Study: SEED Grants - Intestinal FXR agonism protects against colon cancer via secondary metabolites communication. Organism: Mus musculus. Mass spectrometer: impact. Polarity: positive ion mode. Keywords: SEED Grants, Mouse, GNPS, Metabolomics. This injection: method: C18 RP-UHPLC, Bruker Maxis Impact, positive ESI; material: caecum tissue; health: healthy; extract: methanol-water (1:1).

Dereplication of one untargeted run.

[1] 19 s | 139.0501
93.0460 999 C5H5N2+ (loss of CH2O2)
94.0470 90
95.0619 125 C5H7N2+ (loss of CO2)
119.0363 64
121.0399 723 C6H5N2O+ (loss of H2O)
122.0443 61
137.0455 53
139.0503 91
-> [M+H]+ of Urocanic acid (C6H6N2O2); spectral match. O=C(O)C=Cc1c[nH]cn1

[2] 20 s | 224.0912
105.0704 107 C8H9+
115.0544 441 C9H7+
117.0696 215 C9H9+
132.0810 130 C9H10N+ (loss of C2H4O4)
133.0645 156 C9H9O+ (loss of C2H5NO3)
143.0488 341 C10H7O+ (loss of CH7NO3)
145.0643 156 C10H9O+ (loss of CH5NO3)
151.0751 147 C9H11O2+ (loss of C2H3NO2)
160.0754 175 C10H10NO+ (loss of CH2O2 + H2O)
161.0592 999 C10H9O2+ (loss of CH5NO2)
162.0621 123
163.0635 115
176.0703 198 C10H10NO2+ (loss of CH4O2)
178.0858 429 C10H12NO2+ (loss of CH2O2)
-> C11H14NO4+; most likely C11H13NO4 as [M+H]+. No structure assigned.
Chance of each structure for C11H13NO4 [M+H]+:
  CC1(C(=O)O)NCCc2cc(O)c(O)cc21: 0.33
  CC1NC(C(=O)O)Cc2cc(O)c(O)cc21: 0.17
  not listed: 0.50

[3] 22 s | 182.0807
91.0555 999 C7H7+ (loss of C2H5NO3)
92.0578 105
95.0504 338 C6H7O+ (loss of C3H5NO2)
96.0541 62
103.0542 32
107.0493 284 C7H7O+ (loss of C2H5NO2)
109.0656 34
118.0662 113
119.0494 653 C8H7O+ (loss of CH5NO2)
120.0533 88
123.0444 450 C7H7O2+ (loss of C2H5NO)
136.0757 624 C8H10NO+ (loss of CH2O2)
137.0788 70
148.0380 46
-> Neutral formula C9H11NO3 ([M+H]+); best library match Tyrosine, SMILES NC(Cc1ccc(O)cc1)C(=O)O. Ambiguous: 3-Hydroxyphenylalanine (NC(Cc1cccc(O)c1)C(=O)O) fits too. (Organic acids and derivatives / Carboxylic acids and derivatives)

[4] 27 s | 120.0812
77.0407 101
91.0550 427 C7H7+ (loss of CH3N)
92.0604 62
102.0484 156
103.0552 999 C8H7+ (loss of NH3)
104.0578 185
105.0551 41
117.0542 43
118.0646 223
118.0862 56
120.0816 165 C8H10N+ (precursor)
-> Ion formula C8H10N+; adduct and structure open.

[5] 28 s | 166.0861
91.0553 92 C7H7+ benzyl/tropylium
93.0710 65 C7H9+ (loss of C2H3NO2)
102.0474 34
103.0549 999 C8H7+ (loss of CH5NO2)
104.0580 110
118.0651 34
119.0736 40
120.0809 962 C8H10N+ phenylalanine immonium
121.0840 119
-> [M+H]+ of Phenylalanine (C9H11NO2); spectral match. NC(Cc1ccccc1)C(=O)O

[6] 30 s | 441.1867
96.0453 39
109.0285 33
120.0809 505 C8H10N+
121.0842 77
126.0540 208 C6H8NO2+
131.0494 41 C9H7O+
138.0548 999 C7H8NO2+
139.0585 106
144.0660 313 C6H10NO3+
145.0713 37
166.0854 167 C9H12NO2+
168.0645 298 C8H10NO3+
186.0756 282 C8H12NO4+
276.1068 235 C11H18NO7+
-> C20H29N2O9+; most likely C20H28N2O9 as [M+H]+. No structure assigned.

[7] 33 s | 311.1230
91.0561 142
95.0520 183
119.0489 347 C8H7O+
123.0434 814 C7H7O2+
130.0491 109 C5H8NO3+
132.0797 126
136.0751 999 C8H10NO+
137.0795 160
147.0424 328 C9H7O2+
165.0539 566 C9H9O3+
182.0837 119
202.0842 252 C12H12NO2+
248.0966 203
248.1275 96
-> Tentative: Glutamyltyrosine (C14H18N2O6, [M+H]+), NC(CCC(=O)NC(Cc1ccc(O)cc1)C(=O)O)C(=O)O, or a close isomer. Class: Carboxylic acids and derivatives.

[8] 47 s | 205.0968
91.0557 88 C7H7+
115.0543 270 C9H7+ (loss of C2H6N2O2)
117.0585 171
118.0653 999 C8H8N+ (loss of C3H5NO2)
119.0687 100
130.0649 198 C9H8N+ indolylmethyl (quinolinium)
132.0805 237 C9H10N+ (loss of C2H3NO2)
142.0650 236 C10H8N+ (loss of CH5NO2)
143.0727 570
144.0800 369 C10H10N+ (loss of CH3NO2)
146.0599 577 C9H8NO+ (loss of C2H5NO)
159.0910 113 C10H11N2+ tryptophan immonium
170.0598 179 C11H8NO+ (loss of H2O + NH3)
188.0705 87 C11H10NO2+ (loss of NH3)
-> C11H12N2O2, seen as [M+H]+. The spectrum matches Tryptophan, NC(Cc1c[nH]c2ccccc12)C(=O)O (MSI level 2).

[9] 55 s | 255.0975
80.0544 43
91.0557 54 C7H7+
103.0552 100 C8H7+
116.0723 58
118.0656 73 C8H8N+
120.0813 999 C8H10N+
121.0816 106
146.0597 150 C9H8NO+
148.0749 87 C9H10NO+
164.0705 700 C9H10NO2+ (loss of C2H5NO3)
165.0752 86
175.0423 39
191.0799 221 C10H11N2O2+ (loss of CH2O2 + H2O)
192.1064 57
-> Ion formula C11H15N2O5+; adduct and structure open.

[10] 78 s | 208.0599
92.0590 33
93.0319 33
96.0476 85
106.0649 52 C7H8N+
107.0491 47 C7H7O+
116.0511 163
134.0598 240 C8H8NO+ (loss of C2H2O3)
135.0672 36
138.0591 52
144.0428 345 C9H6NO+ (loss of CH2O2 + H2O)
145.0516 51
148.0381 42 C8H6NO2+ (loss of C2H4O2)
162.0552 999 C9H8NO2+ (loss of CH2O2)
163.0589 192
-> C10H10NO4+; most likely C10H9NO4 as [M+H]+. No structure assigned. Likely class: Indoles and derivatives.
Chance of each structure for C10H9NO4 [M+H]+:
  2-(7-hydroxy-2-oxo-1,3-dihydroindol-3-yl)acetic acid, O=C(O)CC1C(=O)Nc2c(O)cccc21: 0.14
  2-(6-hydroxy-2-oxo-1,3-dihydroindol-3-yl)acetic acid, O=C(O)CC1C(=O)Nc2cc(O)ccc21: 0.05
  2-(5-hydroxy-2-oxo-1,3-dihydroindol-3-yl)acetic acid, O=C(O)CC1C(=O)Nc2ccc(O)cc21 (in silico): 0.03
  not listed: 0.78

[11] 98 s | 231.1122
118.0624 95
130.0647 338 C9H8N+
141.0695 130 C11H9+ (loss of C2H6N2O2)
142.0617 76
143.0728 869
144.0804 261 C10H10N+ (loss of C3H5NO2)
146.0606 138 C9H8NO+ (loss of C4H7NO)
154.0639 204 C11H8N+ (loss of C2H7NO2)
156.0782 213
157.0876 138
158.0968 999 C11H12N+ (loss of C2H3NO2)
159.0978 186
168.0798 728 C12H10N+ (loss of CH5NO2)
186.0910 83
-> Formula C13H14N2O2, ion [M+H]+. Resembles Tetrahydroharman-3-carboxylic acid (CC1NC(C(=O)O)Cc2c1[nH]c1ccccc21) but not peak for peak; possibly an isomer. Compound class: Alkaloids and derivatives / Harmala alkaloids.

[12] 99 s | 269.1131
106.0625 39
117.0705 92 C9H9+
119.0747 36
132.0822 45 C9H10N+
133.0862 37
134.0970 961 C9H12N+
135.0989 83
136.0765 79 C8H10NO+
160.0759 151 C10H10NO+
161.1074 86 C10H13N2+
178.0859 999 C10H12NO2+ (loss of C2H5NO3)
179.0902 118
205.0965 381 C11H13N2O2+ (loss of CH2O2 + H2O)
206.0972 52
-> C12H17N2O5+; most likely C12H16N2O5 as [M+H]+. No structure assigned. Likely class: Carboxylic acids and derivatives.
Chance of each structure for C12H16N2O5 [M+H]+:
  NC(CCCCn1c(C=O)ccc1C(=O)O)C(=O)O (in silico): 0.19
  not listed: 0.81

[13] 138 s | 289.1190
118.0669 120
156.0768 147
167.0741 132
168.0824 134
169.0871 109 C9H13O3+
170.0961 999 C12H12N+
171.1005 119
180.0815 403 C13H10N+
182.0985 96
184.0761 129 C12H10NO+
199.0876 114 C12H11N2O+ (loss of C3H6O3)
210.0885 277
216.1021 142 C13H14NO2+ (loss of C2H3NO2)
226.0811 157
-> C15H17N2O4+; most likely C15H16N2O4 as [M+H]+. No structure assigned.
Chance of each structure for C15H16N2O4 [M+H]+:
  O=C(O)CCC1NC(C(=O)O)Cc2c1[nH]c1ccccc21: 0.49
  O=C(O)CCC1(C(=O)O)NCCc2c1[nH]c1ccccc21: 0.09
  not listed: 0.42

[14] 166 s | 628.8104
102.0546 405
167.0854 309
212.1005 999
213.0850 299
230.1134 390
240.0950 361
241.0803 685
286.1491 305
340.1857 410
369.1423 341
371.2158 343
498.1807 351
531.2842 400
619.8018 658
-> No confident match or formula.

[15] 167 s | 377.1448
172.0865 242 C10H10N3+
173.0894 31
198.0653 53 C11H8N3O+
200.0808 60 C11H10N3O+
216.0758 178 C11H10N3O2+
243.0867 999
244.0887 123
359.1346 35
377.1446 218 C17H21N4O6+ (precursor)
-> Neutral formula C17H20N4O6 ([M+H]+); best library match Riboflavin, SMILES Cc1cc2nc3c(O)nc(=O)nc-3n(CC(O)C(O)C(O)CO)c2cc1C. Belongs to Organoheterocyclic compounds / Pteridines and derivatives.

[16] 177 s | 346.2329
84.0435 46 C4H6NO+
86.0965 75 C5H12N+
101.0714 106 C4H9N2O+
110.0588 44 C6H8NO+
110.0730 50
119.0488 45 C8H7O+
120.0789 98 C8H10N+
129.1008 42 C6H13N2O+
142.1226 167 C8H16NO+
151.0899 49
180.0846 56 C6H14NO5+
187.1439 999 C9H19N2O2+
188.1469 100
248.0922 44
-> C16H32N3O5+; most likely C16H31N3O5 as [M+H]+. No structure assigned.
Chance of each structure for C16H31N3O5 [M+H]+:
  Thr-Ile-Leu, CCC(C)C(NC(=O)C(N)C(C)O)C(=O)NC(CC(C)C)C(=O)O: 0.10
  Thr-Ile-Ile, CCC(C)C(NC(=O)C(NC(=O)C(N)C(C)O)C(C)CC)C(=O)O: 0.08
  Thr-Leu-Ile, CCC(C)C(NC(=O)C(CC(C)C)NC(=O)C(N)C(C)O)C(=O)O: 0.05
  Thr-Leu-Leu, CC(C)CC(NC(=O)C(CC(C)C)NC(=O)C(N)C(C)O)C(=O)O: 0.04
  not listed: 0.73

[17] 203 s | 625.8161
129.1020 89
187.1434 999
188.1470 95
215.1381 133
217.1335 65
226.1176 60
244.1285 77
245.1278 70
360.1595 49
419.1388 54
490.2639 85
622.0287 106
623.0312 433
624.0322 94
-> Not annotated.

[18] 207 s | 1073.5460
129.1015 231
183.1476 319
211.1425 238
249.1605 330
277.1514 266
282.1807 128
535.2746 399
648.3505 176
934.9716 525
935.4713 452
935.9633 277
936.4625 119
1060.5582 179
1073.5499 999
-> Not annotated.

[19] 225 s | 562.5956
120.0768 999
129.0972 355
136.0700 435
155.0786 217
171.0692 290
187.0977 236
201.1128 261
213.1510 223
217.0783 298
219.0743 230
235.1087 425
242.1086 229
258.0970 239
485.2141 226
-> Not annotated.

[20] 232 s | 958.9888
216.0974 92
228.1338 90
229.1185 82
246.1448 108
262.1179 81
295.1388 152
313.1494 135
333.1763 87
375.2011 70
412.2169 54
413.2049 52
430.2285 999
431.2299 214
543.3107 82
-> Unassigned.

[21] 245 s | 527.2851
120.0808 649 C8H10N+
121.0832 70
136.0756 999 C8H10NO+
137.0800 71
219.1473 65 C13H19N2O+
235.1425 595 C13H19N2O2+
236.1462 114
263.1382 241 C14H19N2O3+
265.1542 428 C14H21N2O3+
266.1581 62
283.1432 240 C17H19N2O2+
284.1461 39
311.1368 67
428.2157 46 C23H30N3O5+ (loss of C5H9NO)
-> C28H39N4O6+; most likely C28H38N4O6 as [M+H]+. No structure assigned. Likely class: Polypeptides.
Chance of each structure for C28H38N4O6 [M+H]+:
  CC(C)C(N)C(=O)NC(Cc1ccc(O)cc1)C(=O)NC(Cc1ccccc1)C(=O)NC(C(=O)O)C(C)C (in silico): 0.19
  not listed: 0.81

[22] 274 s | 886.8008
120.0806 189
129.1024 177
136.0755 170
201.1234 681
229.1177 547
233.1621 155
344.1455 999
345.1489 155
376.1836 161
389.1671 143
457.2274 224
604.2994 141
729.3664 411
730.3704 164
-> Unassigned.

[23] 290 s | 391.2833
119.0860 264 C9H11+
133.1011 237 C10H13+
135.1171 307 C10H15+
147.1163 348 C11H15+
159.1163 688 C12H15+
161.1314 281 C12H17+
173.1311 291 C13H17+
199.1474 183 C15H19+
213.1633 250 C16H21+
227.1769 169 C17H23+
241.1930 187 C18H25+
337.2509 292 C24H33O+ (loss of 3 H2O)
355.2614 999 C24H35O2+ (loss of 2 H2O)
356.2632 250
-> C24H39O4+; most likely C24H38O4 as [M+H]+. No structure assigned. Likely class: Steroids and steroid derivatives.
Chance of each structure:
  CC(CCC(=O)O)C1CCC2C3CC(=O)C4CC(O)CCC4(C)C3CCC12C as [M+H]+: 0.16
  3beta,7beta-Dihydroxychol-5-en-24-oic Acid, CC(CCC(=O)O)C1CCC2C3C(O)C=C4CC(O)CCC4(C)C3CCC12C as [M+H]+: 0.06
  Muricholic acid, CC(CCC(=O)O)C1CCC2C3C(O)C(O)C4CC(O)CCC4(C)C3CCC12C as [M+H-H2O]+: 0.04
  12alpha-hydroxy-3-oxo-5beta-cholan-24-oate, CC(CCC(=O)O)C1CCC2C3CCC4CC(=O)CCC4(C)C3CC(O)C12C as [M+H]+: 0.04
  not listed: 0.70

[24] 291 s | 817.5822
120.0815 35
129.1017 42
136.0757 47
159.1159 43 C12H15+
173.1313 48 C13H17+
213.1598 40
319.2411 38
337.2510 201 C24H33O+
338.2591 44
355.2619 999 C24H35O2+
356.2651 254
373.2719 551 C24H37O3+
374.2750 164
391.2821 56 C24H39O4+
-> Ion formula C48H81O10+; adduct and structure open. Likely class: Steroids and steroid derivatives.
Chance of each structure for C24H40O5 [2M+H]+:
  cholic acid, CC(CCC(=O)O)C1CCC2C3C(O)CC4CC(O)CCC4(C)C3CC(O)C12C: 0.30
  not listed: 0.70

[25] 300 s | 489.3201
133.0992 533 C10H13+
145.0999 515 C11H13+
147.1151 403 C11H15+
149.1314 531 C11H17+
159.1166 587 C12H15+
161.1315 728 C12H17+
163.1464 422 C12H19+
173.1323 984 C13H17+
175.1462 852 C13H19+
187.1469 999 C14H19+
191.1419 908 C13H19O+
193.1569 655 C13H21O+
205.1573 412 C14H21O+
407.2928 452 C28H39O2+ (loss of CH6O4)
-> C29H45O6+; most likely C29H44O6 as [M+H]+. No structure assigned.
Chance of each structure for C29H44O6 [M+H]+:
  CC1(C)CCC2(C(=O)O)CCC3=C(CCC4C3(C)CCC3C4(C)CC(O)C(O)C3(C)C(=O)O)C2C1: 0.15
  not listed: 0.85

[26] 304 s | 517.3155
145.1010 245 C11H13+
159.1159 523 C12H15+
161.1311 449 C12H17+
173.1318 999 C13H17+
175.1481 342 C13H19+
185.1307 313 C14H17+
187.1476 369 C14H19+
219.1366 468 C14H19O2+
221.1506 245 C14H21O2+
231.1371 275 C15H19O2+
233.1522 254 C15H21O2+
235.1689 276 C15H23O2+
407.2943 382
453.2986 499 C29H41O4+ (loss of CH2O2 + H2O)
-> C30H45O7+; most likely C30H44O7 as [M+H]+. No structure assigned.

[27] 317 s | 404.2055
93.0696 195 C7H9+
103.0568 49
105.0701 999 C8H9+
106.0763 72
111.0429 37
121.0648 859 C8H9O+
122.0710 69
129.0536 54 C6H9O3+
159.0815 35
-> C22H30NO6+; most likely C22H26O6 as [M+NH4]+. No structure assigned.
Chance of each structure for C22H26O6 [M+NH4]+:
  Cc1ccc(C2OC3COC(c4ccc(C)cc4)OC3C(C(O)CO)O2)cc1: 0.47
  Cc1ccc(C2OCC(C(O)C(O)C3COC(c4ccc(C)cc4)O3)O2)cc1: 0.09
  Cc1ccccc1C1OC2COC(c3ccccc3C)OC2C(C(O)CO)O1: 0.04
  Cc1ccc(C2OCC(C3OC(c4ccc(C)cc4)OC3C(O)CO)O2)cc1: 0.03
  not listed: 0.37

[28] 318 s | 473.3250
131.0859 288 C10H11+
145.1006 344 C11H13+
147.1161 346 C11H15+
159.1163 301 C12H15+
161.1326 295 C12H17+
171.1152 373 C13H15+
173.1314 751 C13H17+
175.1474 569 C13H19+
187.1466 999 C14H19+
191.1424 397 C13H19O+
199.1455 463 C15H19+
201.1630 422 C15H21+
205.1591 313 C14H21O+
233.1541 491
-> Level 3: related to the [M+H]+ ion of Machaerogenin, CC1(CO)CC2C3=CCC4C5(C)CCC(O)C(C)(C)C5CCC4(C)C3(C)CCC23CC1OC3=O, with +O -CH2 (+1.9793 Da). That gives C29H44O5 ([M+H]+). The scaffold is a hypothesis.

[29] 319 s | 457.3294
119.0868 129 C9H11+
121.1015 137 C9H13+
145.0997 205 C11H13+
159.1141 129
171.1167 94 C13H15+
182.0927 115
183.1020 999 C10H15O3+
184.1030 126
185.1310 183 C14H17+
187.1455 232 C14H19+
219.1372 104 C14H19O2+
233.1555 118 C15H21O2+
393.2758 102 C27H37O2+ (loss of C2H8O2)
393.3051 102
-> Ion formula C29H45O4+; adduct and structure open.
Chance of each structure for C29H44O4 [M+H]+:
  30-Norhederagenin, C=C1CCC2(C(=O)O)CCC3(C)C(=CCC4C5(C)CCC(O)C(C)(CO)C5CCC43C)C2C1: 0.17
  not listed: 0.83

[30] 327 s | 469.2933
145.0994 793 C11H13+
149.0949 517 C10H13O+
159.1151 999 C12H15+
171.1163 553 C13H15+
173.1306 607 C13H17+
175.1115 855 C12H15O+
177.1279 507 C12H17O+
189.1249 825 C13H17O+
203.1400 729 C14H19O+
215.1417 759 C15H19O+
323.2365 528 C23H31O+
387.2692 524 C28H35O+ (loss of CH6O4)
405.2776 746 C28H37O2+ (loss of CH2O2 + H2O)
433.2703 979 C29H37O3+ (loss of 2 H2O)
-> Ion formula C29H41O5+; adduct and structure open.

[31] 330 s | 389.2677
105.0710 778 C8H9+
109.0644 487
135.1166 448 C10H15+
145.1010 417 C11H13+
159.1158 963 C12H15+
161.1309 486 C12H17+
173.1299 375 C13H17+
199.1462 446 C15H19+
239.1776 503 C18H23+
335.2379 399 C24H31O+ (loss of 3 H2O)
353.2458 495 C24H33O2+ (loss of 2 H2O)
355.2650 999
371.2551 426 C24H35O3+ (loss of H2O)
373.2709 426
-> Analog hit: 3a,4b,7a-trihydroxy-5b-cholanoic acid | CC(CCC(=O)O)C1CCC2C3C(O)CC4C(O)C(O)CCC4(C)C3CCC12C | [M+H-H2O]+ | delta -2.0157 | -H2. Ion formula C24H37O4+. The link is tentative.

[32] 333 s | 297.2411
91.0564 209
93.0692 351 C7H9+
95.0860 745 C7H11+
105.0718 448
107.0863 999 C8H11+
109.1022 789 C8H13+
117.0689 266 C9H9+
119.0847 298 C9H11+
121.1016 547 C9H13+
131.0852 533 C10H11+
135.1187 233
147.1152 294 C11H15+
161.1297 242
261.2200 281 C18H29O+ (loss of 2 H2O)
-> Ion formula C18H33O3+; adduct and structure open.

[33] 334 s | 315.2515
91.0558 352 C7H7+
93.0699 447 C7H9+
95.0858 930 C7H11+
105.0707 287 C8H9+
107.0863 477 C8H11+
109.1011 999 C8H13+
119.0851 402 C9H11+
121.1011 477 C9H13+
123.1163 229 C9H15+
131.0860 262 C10H11+
135.1164 333 C10H15+
145.1013 264 C11H13+
147.1169 251 C11H15+
261.2183 271 C18H29O+ (loss of 3 H2O)
-> C18H35O4+; most likely C18H34O4 as [M+H]+. No structure assigned.
Chance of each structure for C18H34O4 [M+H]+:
  18-hydroxy-(9,10)-epoxy-octadecanoate, O=C(O)CCCCCCCC1OC1CCCCCCCCO: 0.11
  not listed: 0.89
